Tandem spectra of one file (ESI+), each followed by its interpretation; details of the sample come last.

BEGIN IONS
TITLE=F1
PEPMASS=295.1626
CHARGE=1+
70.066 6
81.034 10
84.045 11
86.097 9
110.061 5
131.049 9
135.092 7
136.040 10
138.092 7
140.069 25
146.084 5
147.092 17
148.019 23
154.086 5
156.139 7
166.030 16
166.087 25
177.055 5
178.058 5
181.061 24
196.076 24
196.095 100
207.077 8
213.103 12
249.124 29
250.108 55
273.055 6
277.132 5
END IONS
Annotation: C13H24N2NaO4+; most likely C13H24N2O4 as [M+Na]+. No structure assigned. Likely class: Carboxylic acids and derivatives. Another ion of the same compound would help confirm this. (p = 0.93). It comes off at 8.8 min.
Peak formulas, by exact mass: 70.066 C4H8N+; 81.034 C5H5O+; 84.045 C4H6NO+; 86.097 C5H12N+; 110.061 C6H8NO+; 131.049 C9H7O+; 135.092 C8H11N2+; 136.040 C7H6NO2+; 138.092 C8H12NO+; 140.069 C5H11NNaO2+; 147.092 C9H11N2+; 154.086 C8H12NO2+; 156.139 C9H18NO+; 166.087 C9H12NO2+; 196.095 C8H15NNaO3+

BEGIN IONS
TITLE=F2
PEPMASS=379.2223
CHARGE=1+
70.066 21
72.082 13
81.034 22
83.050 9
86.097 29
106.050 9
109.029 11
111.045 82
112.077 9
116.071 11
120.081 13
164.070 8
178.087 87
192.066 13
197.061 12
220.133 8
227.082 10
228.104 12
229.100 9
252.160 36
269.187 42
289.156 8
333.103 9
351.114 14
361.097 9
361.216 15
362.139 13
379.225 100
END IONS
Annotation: Composition C20H31N2O5+; not identified further. (p = 0.98). It comes off at 8.8 min.
Peak formulas, by exact mass: 70.066 C4H8N+; 72.082 C4H10N+; 81.034 C5H5O+; 83.050 C5H7O+; 86.097 C5H12N+; 106.050 C3H8NO3+; 109.029 C6H5O2+; 111.045 C6H7O2+; 112.077 C6H10NO+; 116.071 C5H10NO2+; 120.081 C8H10N+; 178.087 C10H12NO2+; 192.066 C10H10NO3+; 197.061 C13H9O2+; 252.160 C14H22NO3+; 269.187 C14H25N2O3+; 289.156 C16H21N2O3+; 379.225 precursor

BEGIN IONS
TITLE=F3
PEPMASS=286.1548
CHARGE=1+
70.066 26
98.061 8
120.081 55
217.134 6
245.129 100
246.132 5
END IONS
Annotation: Tentative composition C16H20N3O2+. (p = 0.79). It comes off at 8.8 min.
Peak formulas, by exact mass: 70.066 C4H8N+; 98.061 C5H8NO+; 120.081 C8H10N+; 217.134 C13H17N2O+; 245.129 C14H17N2O2+

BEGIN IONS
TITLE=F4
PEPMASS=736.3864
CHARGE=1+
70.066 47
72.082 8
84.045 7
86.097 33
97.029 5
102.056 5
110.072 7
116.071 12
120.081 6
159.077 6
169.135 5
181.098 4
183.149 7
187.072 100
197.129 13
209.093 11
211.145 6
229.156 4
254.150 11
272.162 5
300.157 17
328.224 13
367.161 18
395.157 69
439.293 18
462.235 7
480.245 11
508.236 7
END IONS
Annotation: C34H54N7O11+; most likely C34H53N7O11 as [M+H]+. No structure assigned. (p = 0.98). It comes off at 8.8 min.
Peak formulas, by exact mass: 70.066 C4H8N+; 72.082 C4H10N+; 84.045 C4H6NO+; 86.097 C5H12N+; 97.029 C5H5O2+; 102.056 C4H8NO2+; 110.072 C5H8N3+; 116.071 C5H10NO2+; 120.081 C8H10N+; 159.077 C6H11N2O3+; 169.135 C9H17N2O+; 181.098 C9H13N2O2+; 183.149 C10H19N2O+; 187.072 C7H11N2O4+; 197.129 C10H17N2O2+; 209.093 C10H13N2O3+; 211.145 C11H19N2O2+; 229.156 C11H21N2O3+; 254.150 C12H20N3O3+; 272.162 C12H22N3O4+; 300.157 C13H22N3O5+; 328.224 C16H30N3O4+; 367.161 C15H27O10+; 462.235 C21H36NO10+

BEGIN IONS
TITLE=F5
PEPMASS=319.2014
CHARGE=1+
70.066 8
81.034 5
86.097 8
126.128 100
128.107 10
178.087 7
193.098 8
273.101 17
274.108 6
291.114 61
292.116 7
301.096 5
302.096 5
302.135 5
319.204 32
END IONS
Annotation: C18H27N2O3+; most likely C18H26N2O3 as [M+H]+. No structure assigned. (p = 0.91). It comes off at 8.9 min.
Peak formulas, by exact mass: 70.066 C4H8N+; 81.034 C5H5O+; 86.097 C5H12N+; 126.128 C8H16N+; 128.107 C7H14NO+; 178.087 C10H12NO2+; 193.098 C10H13N2O2+; 319.204 precursor

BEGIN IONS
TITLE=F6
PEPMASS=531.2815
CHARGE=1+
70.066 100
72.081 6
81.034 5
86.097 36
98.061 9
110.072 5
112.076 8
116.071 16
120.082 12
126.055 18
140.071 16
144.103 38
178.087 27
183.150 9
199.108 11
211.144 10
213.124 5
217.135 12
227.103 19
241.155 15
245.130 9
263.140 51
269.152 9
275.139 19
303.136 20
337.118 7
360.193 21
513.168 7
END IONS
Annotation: C27H39N4O7+; most likely C27H38N4O7 as [M+H]+. No structure assigned. (p = 0.99). It comes off at 8.9 min.
Peak formulas, by exact mass: 70.066 C4H8N+; 72.081 C4H10N+; 81.034 C5H5O+; 86.097 C5H12N+; 98.061 C5H8NO+; 110.072 C5H8N3+; 112.076 C6H10NO+; 116.071 C5H10NO2+; 120.082 C8H10N+; 126.055 C6H8NO2+; 140.071 C7H10NO2+; 144.103 C7H14NO2+; 178.087 C10H12NO2+; 183.150 C10H19N2O+; 199.108 C9H15N2O3+; 211.144 C11H19N2O2+; 213.124 C10H17N2O3+; 217.135 C13H17N2O+; 227.103 C10H15N2O4+; 241.155 C12H21N2O3+; 245.130 C14H17N2O2+; 263.140 C14H19N2O3+; 269.152 C13H21N2O4+; 275.139 C15H19N2O3+; 303.136 C16H19N2O4+; 360.193 C19H26N3O4+

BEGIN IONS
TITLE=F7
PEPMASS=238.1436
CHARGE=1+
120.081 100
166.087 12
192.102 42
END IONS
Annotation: C13H20NO3+; most likely C13H19NO3 as [M+H]+. No structure assigned. Likely class: Carboxylic acids and derivatives. (p = 0.99). It comes off at 8.9 min.
Peak formulas, by exact mass: 120.081 C8H10N+; 166.087 C9H12NO2+; 192.102 C11H14NO2+

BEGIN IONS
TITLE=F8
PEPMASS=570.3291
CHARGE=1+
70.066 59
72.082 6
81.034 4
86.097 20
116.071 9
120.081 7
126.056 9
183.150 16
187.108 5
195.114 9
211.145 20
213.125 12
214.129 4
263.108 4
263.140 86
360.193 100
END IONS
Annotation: C30H44N5O6+; most likely C30H43N5O6 as [M+H]+. No structure assigned. Likely class: Polypeptides. (p = 1.00). It comes off at 8.9 min.
Peak formulas, by exact mass: 70.066 C4H8N+; 72.082 C4H10N+; 81.034 C5H5O+; 86.097 C5H12N+; 116.071 C5H10NO2+; 120.081 C8H10N+; 126.056 C6H8NO2+; 183.150 C10H19N2O+; 187.108 C8H15N2O3+; 195.114 C10H15N2O2+; 211.145 C11H19N2O2+; 213.125 C10H17N2O3+; 263.108 C18H15O2+; 263.140 C14H19N2O3+; 360.193 C19H26N3O4+

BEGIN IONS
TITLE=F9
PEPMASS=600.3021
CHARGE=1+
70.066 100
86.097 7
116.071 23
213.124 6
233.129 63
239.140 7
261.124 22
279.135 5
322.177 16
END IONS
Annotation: C30H42N5O8+; most likely C30H41N5O8 as [M+H]+. No structure assigned. Likely class: Polypeptides. (p = 0.96). It comes off at 8.9 min.
Peak formulas, by exact mass: 70.066 C4H8N+; 86.097 C5H12N+; 116.071 C5H10NO2+; 213.124 C10H17N2O3+; 233.129 C13H17N2O2+; 239.140 C12H19N2O3+; 261.124 C14H17N2O3+; 279.135 C14H19N2O4+; 322.177 C16H24N3O4+

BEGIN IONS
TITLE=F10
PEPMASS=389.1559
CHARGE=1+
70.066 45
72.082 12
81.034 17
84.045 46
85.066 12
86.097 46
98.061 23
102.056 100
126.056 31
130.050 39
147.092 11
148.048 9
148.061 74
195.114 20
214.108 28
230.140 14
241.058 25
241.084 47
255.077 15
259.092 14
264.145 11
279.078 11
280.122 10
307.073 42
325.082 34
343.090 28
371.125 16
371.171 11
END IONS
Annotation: C16H25N2O9+; most likely C16H24N2O9 as [M+H]+. No structure assigned. Likely class: Carboxylic acids and derivatives. (p = 0.98). It comes off at 8.9 min.
Peak formulas, by exact mass: 70.066 C4H8N+; 72.082 C4H10N+; 81.034 C5H5O+; 84.045 C4H6NO+; 85.066 C5H9O+; 86.097 C5H12N+; 98.061 C5H8NO+; 102.056 C4H8NO2+; 126.056 C6H8NO2+; 130.050 C5H8NO3+; 147.092 C9H11N2+; 148.061 C5H10NO4+; 195.114 C10H15N2O2+; 214.108 C10H16NO4+; 230.140 C11H20NO4+; 241.084 C10H13N2O5+; 255.077 C14H11N2O3+; 264.145 C11H22NO6+; 325.082 C14H15NO8+•; 343.090 C14H17NO9+•

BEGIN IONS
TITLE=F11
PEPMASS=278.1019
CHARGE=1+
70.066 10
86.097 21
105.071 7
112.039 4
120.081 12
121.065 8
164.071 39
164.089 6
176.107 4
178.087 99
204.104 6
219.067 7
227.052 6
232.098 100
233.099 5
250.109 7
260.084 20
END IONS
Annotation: C14H16NO5+; most likely C14H15NO5 as [M+H]+. No structure assigned. (p = 0.86). It comes off at 8.9 min.
Peak formulas, by exact mass: 70.066 C4H8N+; 105.071 C8H9+; 112.039 C5H6NO2+; 120.081 C8H10N+; 121.065 C8H9O+; 164.071 C9H10NO2+; 176.107 C11H14NO+; 178.087 C10H12NO2+; 219.067 C12H11O4+; 232.098 C13H14NO3+; 250.109 C13H16NO4+

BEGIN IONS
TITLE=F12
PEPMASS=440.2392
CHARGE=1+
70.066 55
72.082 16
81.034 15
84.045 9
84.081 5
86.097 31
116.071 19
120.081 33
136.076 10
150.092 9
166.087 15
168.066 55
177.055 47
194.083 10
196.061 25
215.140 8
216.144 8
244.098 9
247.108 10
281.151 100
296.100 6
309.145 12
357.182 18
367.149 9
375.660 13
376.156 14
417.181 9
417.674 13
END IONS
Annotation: Composition C21H34N3O7+; not identified further. Another ion of the same compound would help confirm this. (p = 0.90). It comes off at 8.9 min.
Peak formulas, by exact mass: 70.066 C4H8N+; 72.082 C4H10N+; 81.034 C5H5O+; 84.045 C4H6NO+; 84.081 C5H10N+; 86.097 C5H12N+; 116.071 C5H10NO2+; 120.081 C8H10N+; 136.076 C8H10NO+; 150.092 C9H12NO+; 166.087 C9H12NO2+; 168.066 C8H10NO3+; 177.055 C10H9O3+; 194.083 C10H12NO3+; 196.061 C9H10NO4+; 215.140 C10H19N2O3+; 247.108 C13H15N2O3+; 281.151 C14H21N2O4+; 357.182 C20H25N2O4+

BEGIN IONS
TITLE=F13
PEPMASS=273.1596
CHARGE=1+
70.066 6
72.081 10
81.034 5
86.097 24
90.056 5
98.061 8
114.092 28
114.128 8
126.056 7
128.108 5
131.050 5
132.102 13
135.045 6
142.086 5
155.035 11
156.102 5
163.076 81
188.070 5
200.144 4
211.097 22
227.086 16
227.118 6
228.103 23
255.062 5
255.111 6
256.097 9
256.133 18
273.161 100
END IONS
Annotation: C16H21N2O2+; most likely C16H20N2O2 as [M+H]+. No structure assigned. (p = 0.92). It comes off at 8.9 min.
Peak formulas, by exact mass: 70.066 C4H8N+; 72.081 C4H10N+; 81.034 C5H5O+; 86.097 C5H12N+; 90.056 C3H8NO2+; 98.061 C5H8NO+; 114.092 C6H12NO+; 114.128 C7H16N+; 126.056 C6H8NO2+; 128.108 C7H14NO+; 131.050 C9H7O+; 132.102 C6H14NO2+; 135.045 C8H7O2+; 142.086 C7H12NO2+; 156.102 C8H14NO2+; 163.076 C10H11O2+; 188.070 C11H10NO2+; 200.144 C14H18N+; 227.118 C14H15N2O+; 228.103 C14H14NO2+; 273.161 precursor

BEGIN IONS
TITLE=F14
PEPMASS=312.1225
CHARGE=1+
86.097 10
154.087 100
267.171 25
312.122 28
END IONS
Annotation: The ion is best explained as C18H18NO4+. It comes off at 8.9 min.
Peak formulas, by exact mass: 154.087 C8H12NO2+; 312.122 precursor

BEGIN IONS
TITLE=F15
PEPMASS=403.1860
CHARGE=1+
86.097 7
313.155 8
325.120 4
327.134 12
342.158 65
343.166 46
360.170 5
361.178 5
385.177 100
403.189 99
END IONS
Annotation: C21H27N2O6+; most likely C21H26N2O6 as [M+H]+. No structure assigned. (p = 0.83). It comes off at 9.0 min.
Peak formulas, by exact mass: 86.097 C5H12N+; 325.120 C18H17N2O4+; 327.134 C18H19N2O4+; 342.158 C19H22N2O4+•; 343.166 C19H23N2O4+; 361.178 C19H25N2O5+; 385.177 C21H25N2O5+; 403.189 precursor

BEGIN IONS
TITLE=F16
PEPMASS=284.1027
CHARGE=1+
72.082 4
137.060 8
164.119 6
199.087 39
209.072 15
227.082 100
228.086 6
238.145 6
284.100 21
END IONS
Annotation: C15H14N3O3+; most likely C15H13N3O3 as [M+H]+. No structure assigned. (p = 0.99). It comes off at 9.0 min.
Peak formulas, by exact mass: 137.060 C8H9O2+; 199.087 C12H11N2O+; 209.072 C13H9N2O+; 227.082 C13H11N2O2+

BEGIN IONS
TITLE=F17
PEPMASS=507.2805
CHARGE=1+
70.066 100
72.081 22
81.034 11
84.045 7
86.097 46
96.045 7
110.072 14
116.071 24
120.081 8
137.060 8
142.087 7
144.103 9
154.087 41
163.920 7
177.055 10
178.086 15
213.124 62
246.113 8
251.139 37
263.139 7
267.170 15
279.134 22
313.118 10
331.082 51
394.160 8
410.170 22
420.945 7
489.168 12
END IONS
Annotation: C25H39N4O7+; most likely C25H38N4O7 as [M+H]+. No structure assigned. (p = 0.92). It comes off at 9.0 min.
Peak formulas, by exact mass: 70.066 C4H8N+; 72.081 C4H10N+; 81.034 C5H5O+; 84.045 C4H6NO+; 86.097 C5H12N+; 96.045 C5H6NO+; 110.072 C5H8N3+; 116.071 C5H10NO2+; 120.081 C8H10N+; 137.060 C8H9O2+; 142.087 C7H12NO2+; 144.103 C7H14NO2+; 154.087 C8H12NO2+; 177.055 C10H9O3+; 178.086 C8H10N4O+•; 213.124 C10H17N2O3+; 246.113 C14H16NO3+; 251.139 C13H19N2O3+; 279.134 C14H19N2O4+; 313.118 C14H19NO7+•

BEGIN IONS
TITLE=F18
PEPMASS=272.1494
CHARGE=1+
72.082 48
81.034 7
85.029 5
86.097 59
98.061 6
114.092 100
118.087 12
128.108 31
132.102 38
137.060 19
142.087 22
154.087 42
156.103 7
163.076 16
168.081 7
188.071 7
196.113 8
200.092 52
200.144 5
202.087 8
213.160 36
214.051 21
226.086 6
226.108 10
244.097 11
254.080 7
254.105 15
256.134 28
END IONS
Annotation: Tentative composition C13H22NO5+. (p = 0.72). It comes off at 9.0 min.
Peak formulas, by exact mass: 72.082 C4H10N+; 81.034 C5H5O+; 85.029 C4H5O2+; 86.097 C5H12N+; 98.061 C5H8NO+; 114.092 C6H12NO+; 118.087 C5H12NO2+; 128.108 C7H14NO+; 132.102 C6H14NO2+; 137.060 C8H9O2+; 142.087 C7H12NO2+; 154.087 C8H12NO2+; 156.103 C8H14NO2+; 163.076 C10H11O2+; 168.081 C12H10N+; 188.071 C11H10NO2+; 200.092 C9H14NO4+; 202.087 C12H12NO2+; 226.108 C11H16NO4+

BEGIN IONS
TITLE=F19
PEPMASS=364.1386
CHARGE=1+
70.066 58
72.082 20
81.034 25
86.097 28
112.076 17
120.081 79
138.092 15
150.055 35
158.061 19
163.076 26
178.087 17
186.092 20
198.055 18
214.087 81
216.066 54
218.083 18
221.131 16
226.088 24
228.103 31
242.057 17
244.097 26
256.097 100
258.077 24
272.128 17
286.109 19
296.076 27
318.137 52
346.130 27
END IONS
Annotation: C18H22NO7+; most likely C18H21NO7 as [M+H]+. No structure assigned. (p = 0.83). It comes off at 9.1 min.
Possible structures for C18H21NO7 [M+H]+ (probability): 0.06 O=CC(Nc1ccc2cc(C3CC3)c(=O)oc2c1)C(O)C(O)C(O)CO; 0.04 O=CC(Nc1ccc2c(C3CC3)cc(=O)oc2c1)C(O)C(O)C(O)CO; 0.90 something else
Peak formulas, by exact mass: 70.066 C4H8N+; 72.082 C4H10N+; 81.034 C5H5O+; 86.097 C5H12N+; 112.076 C6H10NO+; 120.081 C8H10N+; 138.092 C8H12NO+; 150.055 C8H8NO2+; 158.061 C10H8NO+; 163.076 C10H11O2+; 178.087 C10H12NO2+; 186.092 C12H12NO+; 198.055 C12H8NO2+; 214.087 C13H12NO2+; 216.066 C12H10NO3+; 218.083 C12H12NO3+; 226.088 C14H12NO2+; 228.103 C14H14NO2+; 244.097 C14H14NO3+; 256.097 C15H14NO3+; 258.077 C14H12NO4+; 286.109 C16H16NO4+; 346.130 C18H20NO6+

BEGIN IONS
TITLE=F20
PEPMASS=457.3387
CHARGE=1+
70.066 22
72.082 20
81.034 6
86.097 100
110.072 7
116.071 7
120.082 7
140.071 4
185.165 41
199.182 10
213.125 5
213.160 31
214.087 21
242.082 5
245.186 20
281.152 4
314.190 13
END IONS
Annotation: C23H45N4O5+; most likely C23H44N4O5 as [M+H]+. No structure assigned. (p = 0.97). It comes off at 9.1 min.
Peak formulas, by exact mass: 70.066 C4H8N+; 72.082 C4H10N+; 81.034 C5H5O+; 86.097 C5H12N+; 110.072 C5H8N3+; 116.071 C5H10NO2+; 120.082 C8H10N+; 140.071 C7H10NO2+; 185.165 C10H21N2O+; 199.182 C11H23N2O+; 213.125 C10H17N2O3+; 213.160 C11H21N2O2+; 214.087 C13H12NO2+; 242.082 C14H12NO3+; 245.186 C12H25N2O3+

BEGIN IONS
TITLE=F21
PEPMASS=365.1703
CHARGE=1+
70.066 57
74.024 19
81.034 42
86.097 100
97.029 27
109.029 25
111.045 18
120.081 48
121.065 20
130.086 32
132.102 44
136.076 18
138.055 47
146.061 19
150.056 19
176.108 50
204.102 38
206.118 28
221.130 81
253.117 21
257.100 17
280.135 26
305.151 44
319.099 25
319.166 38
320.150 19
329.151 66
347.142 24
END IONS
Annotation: Tentative composition C18H25N2O6+. (p = 0.79). It comes off at 9.1 min.
Peak formulas, by exact mass: 70.066 C4H8N+; 74.024 C2H4NO2+; 81.034 C5H5O+; 86.097 C5H12N+; 97.029 C5H5O2+; 109.029 C6H5O2+; 111.045 C6H7O2+; 120.081 C8H10N+; 121.065 C8H9O+; 130.086 C6H12NO2+; 132.102 C6H14NO2+; 136.076 C8H10NO+; 138.055 C7H8NO2+; 146.061 C9H8NO+; 150.056 C8H8NO2+; 176.108 C11H14NO+; 204.102 C12H14NO2+; 206.118 C12H16NO2+; 221.130 C12H17N2O2+; 305.151 C16H21N2O4+; 319.166 C17H23N2O4+; 320.150 C17H22NO5+; 329.151 C18H21N2O4+

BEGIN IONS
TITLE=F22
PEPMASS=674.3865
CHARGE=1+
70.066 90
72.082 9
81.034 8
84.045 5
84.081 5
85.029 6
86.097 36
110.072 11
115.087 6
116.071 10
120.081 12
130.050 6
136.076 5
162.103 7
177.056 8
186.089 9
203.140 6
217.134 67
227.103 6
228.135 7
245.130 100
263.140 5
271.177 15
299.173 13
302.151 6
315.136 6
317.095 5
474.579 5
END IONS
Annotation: C33H52N7O8+; most likely C33H51N7O8 as [M+H]+. No structure assigned. Likely class: Polypeptides. (p = 0.97). It comes off at 9.1 min.
Peak formulas, by exact mass: 70.066 C4H8N+; 72.082 C4H10N+; 81.034 C5H5O+; 84.045 C4H6NO+; 84.081 C5H10N+; 85.029 C4H5O2+; 86.097 C5H12N+; 110.072 C5H8N3+; 115.087 C5H11N2O+; 116.071 C5H10NO2+; 120.081 C8H10N+; 130.050 C5H8NO3+; 136.076 C8H10NO+; 162.103 C9H12N3+; 177.056 C10H9O3+; 186.089 C7H12N3O3+; 203.140 C9H19N2O3+; 217.134 C13H17N2O+; 228.135 C10H18N3O3+; 245.130 C14H17N2O2+; 263.140 C14H19N2O3+; 271.177 C12H23N4O3+; 299.173 C13H23N4O4+; 302.151 C16H20N3O3+

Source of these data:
Source given for the study: cereal vinegar sediment (food)
Instrument: Q Exactive HF-X
This injection: method: positive mode, HSS T3, Q Exactive HF-X; extract: 80% methanol; material: cereal vinegar sediment
Dataset: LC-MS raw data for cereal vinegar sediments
